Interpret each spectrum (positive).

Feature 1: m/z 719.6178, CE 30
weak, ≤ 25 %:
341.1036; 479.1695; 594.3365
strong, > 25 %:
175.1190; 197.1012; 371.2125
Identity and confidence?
Not annotated. Retention 9.4 min.

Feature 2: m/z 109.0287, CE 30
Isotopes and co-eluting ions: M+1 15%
strong, > 25 %:
53.0390 [C4H5+ loss of C2O2]; 81.0337 [C5H5O+ loss of CO]; 109.0286 [C6H5O2+ precursor]
Identity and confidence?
Ion formula C6H5O2+; adduct and structure open. Confidence 0.99. Retention 9.4 min.

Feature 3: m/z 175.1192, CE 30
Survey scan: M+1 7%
weak, ≤ 25 %:
72.0809 [C4H10N+ loss of C2H5N3O2]; 112.0871 [C5H10N3+ loss of CH5NO2]; 130.0976 [C5H12N3O+ loss of CH3NO]; 157.1084 [C6H13N4O+ loss of H2O]; 158.0927 [C6H12N3O2+ loss of NH3]
strong, > 25 %:
60.0559; 70.0653 [C4H8N+ loss of C2H7N3O2]; 116.0708 [C5H10NO2+ from *CCCC(N)C(=O)O]; 175.1192 [C6H15N4O2+ precursor]
Best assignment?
Level 2: Arginine | C6H14N4O2 | [M+H]+ | NC(N)=NCCCC(N)C(=O)O Co-elutes with scan 1, which gives this ion as a fragment: possibly formed in the source. Retention 9.4 min.

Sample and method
Source: Arabidopsis thaliana
Acquired on: Thermo Q Exactive HF hybrid Orbitrap
Material: plant tissue
Method: HILIC amide, positive mode
Dataset: Arabidopsis Nit1 knockout metabolomics
Repository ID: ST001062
